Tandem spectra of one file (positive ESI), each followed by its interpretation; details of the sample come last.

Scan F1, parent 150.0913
56.050(5) C3H6N+ (loss of C6H6O),79.054(10) C6H7+ (loss of C3H5NO),93.070(4) C7H9+ (loss of C2H3NO),94.065(3) C6H8N+ (loss of C3H4O),103.054(19) C8H7+ (loss of CH5NO),104.052(4),104.058(3),107.049(9) C7H7O+ (loss of C2H5N),108.044(8) C6H6NO+ (loss of C3H6),108.081(3) C7H10N+ (loss of C2H2O),121.065(5) C8H9O+ (loss of CH3N),122.060(7) C7H8NO+ (loss of C2H4),122.084(3),122.096(9) C8H12N+ (loss of CO),123.092(3),126.055(8),133.032(3),150.091(100) C9H12NO+ precursor
Call: The ion is C9H12NO+. Retention time: 0.5 min.

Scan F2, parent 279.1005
56.050(22) C3H6N+,70.065(22),84.044(45) C4H6NO+,97.076(9),102.055(8) C4H8NO2+ (piece *CCC(N)C(=O)O),104.053(77) C4H10NS+,124.100(6),130.050(19) C5H8NO3+ (piece *C(=O)CCC(N)C(=O)O),133.032(75) C5H9O2S+ (piece *C(CCSC)C(=O)O),139.123(28),150.058(100) C5H12NO2S+ (piece *NC(CCSC)C(=O)O),168.065(9) C8H10NO3+,183.113(6),216.069(10) C9H14NO3S+ (loss of CH5NO2),261.088(6),261.123(7),262.073(7) C10H16NO5S+ (loss of NH3),279.099(15) C10H19N2O5S+ precursor
Call: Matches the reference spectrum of gamma-Glutamylmethionine. Formula C10H18N2O5S, ion [M+H]+, structure CSCCC(NC(=O)CCC(N)C(=O)O)C(=O)O. Class: Organic acids and derivatives / Carboxylic acids and derivatives. Retention time: 0.5 min.

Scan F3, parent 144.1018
56.050(11) C3H6N+ (loss of C4H8O2),69.034(6) C4H5O+ (loss of C3H9NO),70.065(25) C4H8N+ (loss of C3H6O2),72.045(34) C3H6NO+ (loss of C4H8O),72.081(7) C4H10N+ (loss of C3H4O2),73.052(32),74.060(11) C3H8NO+ (loss of C4H6O),81.070(7) C6H9+ (loss of CH5NO2),84.081(18) C5H10N+ (loss of C2H4O2),85.028(14) C4H5O2+ (loss of C3H9N),87.068(7),98.060(43) C5H8NO+ (loss of C2H6O),98.096(55) C6H12N+ (loss of CH2O2),108.081(10) C7H10N+ (loss of 2 H2O),116.107(10) C6H14NO+ (loss of CO),122.019(11),126.091(60) C7H12NO+ (loss of H2O),144.102(100) C7H14NO2+ precursor
Call: The ion is C7H14NO2+. Retention time: 0.5 min.

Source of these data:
Species: Homo sapiens
Mass spectrometer: Q Exactive
Study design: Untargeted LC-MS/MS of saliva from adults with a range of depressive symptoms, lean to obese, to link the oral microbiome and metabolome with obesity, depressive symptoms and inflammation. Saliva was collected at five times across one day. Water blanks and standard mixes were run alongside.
Time: 19:00 h
Material: saliva
Extract: 80% methanol
Dataset: SEED - Saliva Dataset
Repository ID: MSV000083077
